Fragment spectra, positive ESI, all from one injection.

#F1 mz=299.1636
[81.0701, 8](C6H9+) [95.0855, 13](C7H11+) [107.0856, 17](C8H11+) [109.1012, 8](C8H13+) [131.0855, 19](C10H11+)
[133.1013, 9](C10H13+) [145.1015, 23](C11H13+) [155.0855, 100](C12H11+) [156.0889, 8] [157.1013, 8](C12H13+)
[169.1018, 10](C13H13+) [171.1168, 15](C13H15+) [185.1325, 4](C14H17+) [197.0963, 4](C14H13O+) [197.1329, 16](C15H17+)
[209.1326, 11](C16H17+ (C3H6O3 lost)) [211.1480, 26](C16H19+ (C3H4O3 lost)) [253.1588, 57](C18H21O+ (CH2O2 lost)) [253.1947, 21] [254.1629, 8]
[281.2255, 7] [299.1639, 80](precursor)
Annotation?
The ion is C19H23O3+. (p = 1.00). RT = 266 s

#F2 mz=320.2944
[58.0656, 14](C3H8N+) [91.0543, 45](C7H7+) [92.0576, 1] [212.2369, 1] [228.2323, 22](C14H30NO+ (C7H8 lost))
[229.2358, 2] [320.2947, 100](precursor)
What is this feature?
Likely formula C21H38NO ([M]+, ion C21H38NO+). Class: Benzene and substituted derivatives. (p = 0.95). RT = 266 s.
Chance of each structure for C21H38NO [M]+: 48% benzyl-(12-hydroxydodecyl)-dimethylazanium, C[N+](C)(CCCCCCCCCCCCO)Cc1ccccc1; 12% benzyl-(2-hydroxydodecyl)-dimethylazanium, CCCCCCCCCCC(O)C[N+](C)(C)Cc1ccccc1; 10% benzyl-(11-hydroxydodecyl)-dimethylazanium, CC(O)CCCCCCCCCC[N+](C)(C)Cc1ccccc1; 30% none of these

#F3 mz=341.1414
[99.0440, 11](C5H7O2+) [101.0599, 3] [133.1014, 5](C10H13+) [147.0809, 5](C10H11O+) [148.0885, 8]
[163.0751, 3] [187.1116, 3] [199.1115, 13](C14H15O+) [201.1277, 4] [215.1433, 10](C15H19O+)
[225.1275, 5](C16H17O+) [227.0736, 28](C11H15O3S+) [228.0768, 3] [243.1379, 100](C16H19O2+ (CH6O3S lost)) [244.1419, 9]
[261.1483, 99](C16H21O3+ (CH4O2S lost)) [262.1519, 8] [341.1419, 10](precursor)
What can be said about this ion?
The ion is C17H25O5S+. This ion alone may not settle the call. (p = 0.95). RT = 264 s

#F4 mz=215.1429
[57.0341, 8](C3H5O+) [67.0547, 23](C5H7+) [73.0547, 6] [74.0968, 10] [81.0700, 61](C6H9+)
[83.0859, 7](C6H11+) [84.9597, 8] [95.0857, 14](C7H11+) [121.0650, 6](C8H9O+ (C7H10 lost)) [123.1166, 7](C9H15+ (C6H4O lost))
[133.1015, 8](C10H13+ (C5H6O lost)) [145.1016, 8](C11H13+ (C4H6O lost)) [159.0813, 9](C11H11O+ (C4H8 lost)) [159.1174, 13](C12H15+ (C3H4O lost)) [173.0964, 11](C12H13O+ (C3H6 lost))
[173.1336, 10] [215.1434, 100](precursor)
What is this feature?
The ion is C15H19O+. (p = 1.00). RT = 258 s

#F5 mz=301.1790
[81.0701, 6](C6H9+) [95.0856, 13](C7H11+) [107.0854, 10] [109.1012, 15] [119.0859, 12]
[131.0855, 16](C10H11+) [143.0855, 16](C11H11+) [147.1168, 6] [155.0862, 19](C12H11+) [161.0956, 6](C11H13O+)
[169.1013, 9](C13H13+) [171.1167, 12](C13H15+) [181.1016, 20](C14H13+) [197.1327, 10](C15H17+) [211.1487, 10](C16H19+ (C3H6O3 lost))
[237.1641, 40](C18H21+ (CH2O2 + H2O lost)) [255.1743, 68](C18H23O+ (CH2O2 lost)) [255.2105, 16] [283.1694, 100](C19H23O2+ (H2O lost)) [283.2015, 8]
[284.1723, 12] [301.1795, 27](precursor)
Best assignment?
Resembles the [M+H-H2O]+ spectrum of 9-hydroxy-7-(2-hydroxypropan-2-yl)-1,4a-dimethyl-2,3,4,9,10,10a-hexahydrophenanthrene-1-carboxylic acid (CC(C)(O)c1ccc2c(c1)C(O)CC1C(C)(C(=O)O)CCCC21C, m/z 315.1955); the precursor differs by -CH2. (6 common, 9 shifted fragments) Ion formula C19H25O3+. The link is tentative. RT = 260 s

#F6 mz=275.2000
[79.0545, 9](C6H7+) [81.0701, 29](C6H9+) [93.0700, 14](C7H9+) [95.0855, 100](C7H11+) [105.0701, 5](C8H9+)
[107.0855, 40](C8H11+) [109.1015, 17](C8H13+) [119.0853, 5](C9H11+) [121.1012, 87](C9H13+) [133.1010, 17](C10H13+)
[135.1166, 9](C10H15+) [139.1118, 15](C9H15O+) [145.1012, 9](C11H13+) [147.1168, 15](C11H15+) [159.1170, 12](C12H15+)
[161.1325, 5](C12H17+) [167.1061, 15](C10H15O2+) [173.1324, 28](C13H17+) [229.1951, 62](C17H25+ (CH2O2 lost)) [239.1787, 4](C18H23+ (2 H2O lost))
[257.1905, 15](C18H25O+ (H2O lost)) [275.2002, 40](precursor)
Annotation?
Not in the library, but it fragments like 7-ethenyl-1,4a,7-trimethyl-3,4,4b,5,6,9,10,10a-octahydro-2H-phenanthrene-1-carboxylic acid (C=CC1(C)C=C2CCC3C(C)(C(=O)O)CCCC3(C)C2CC1) offset by -28.0313 = -C2H4. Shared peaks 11, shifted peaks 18. Formula C18H26O2, [M+H]+. The formula is firmer than the structure. RT = 252 s

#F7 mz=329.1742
[81.0698, 13](C6H9+) [95.0858, 7](C7H11+) [107.0857, 6](C8H11+) [109.0645, 5](C7H9O+) [121.1012, 6](C9H13+)
[135.1167, 7](C10H15+) [143.0860, 6](C11H11+) [147.1166, 6](C11H15+) [159.1169, 11](C12H15+) [161.1321, 14](C12H17+)
[175.1473, 5](C13H19+) [181.1017, 4](C14H13+) [189.0908, 7](C12H13O2+) [201.0903, 5](C13H13O2+) [227.1061, 22](C15H15O2+)
[237.1634, 43](C18H21+ (C2H4O4 lost)) [238.1696, 5] [255.2106, 16] [265.1596, 6](C19H21O+ (CH2O2 + H2O lost)) [283.1690, 100](C19H23O2+ (CH2O2 lost))
[284.1716, 6] [329.1750, 19](precursor)
Annotation?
The ion is C20H25O4+. (p = 1.00). RT = 266 s

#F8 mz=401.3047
[93.0703, 13](C7H9+) [95.0859, 18](C7H11+) [107.0857, 14](C8H11+) [109.1017, 10](C8H13+) [111.0809, 12](C7H11O+)
[113.0964, 15] [121.1016, 13](C9H13+) [129.0911, 22] [133.1013, 15](C10H13+) [145.1012, 21](C11H13+)
[147.1170, 6](C11H15+) [157.1017, 11](C12H13+) [159.1174, 13](C12H15+) [185.1321, 9](C14H17+) [197.1331, 11](C15H17+)
[213.1649, 11] [227.1809, 6] [239.1806, 6] [251.1804, 13] [365.2850, 14](C26H37O+ (2 H2O lost))
[383.2949, 62](C26H39O2+ (H2O lost)) [401.3062, 100](precursor)
What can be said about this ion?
Level 3: related to the [M+H-H2O]+ ion of Deoxycholic acid, CC(CCC(=O)O)C1CCC2C3CCC4CC(O)CCC4(C)C3CC(O)C12C, with +C2H2 (+26.0157 Da). (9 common, 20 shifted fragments) That gives C26H41O3+. The scaffold is a hypothesis. RT = 259 s

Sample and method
Organism or sample type: Rattus norvegicus
Mass spectrometer: Q Exactive
Study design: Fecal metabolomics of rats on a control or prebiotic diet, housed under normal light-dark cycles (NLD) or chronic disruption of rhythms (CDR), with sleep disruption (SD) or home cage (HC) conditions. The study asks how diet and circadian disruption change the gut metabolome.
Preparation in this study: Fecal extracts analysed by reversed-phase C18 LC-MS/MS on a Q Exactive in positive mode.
Setting: normal light-dark cycle
Treatment: control diet
Material: feces
Title: ONR Primary - Rat - fecal
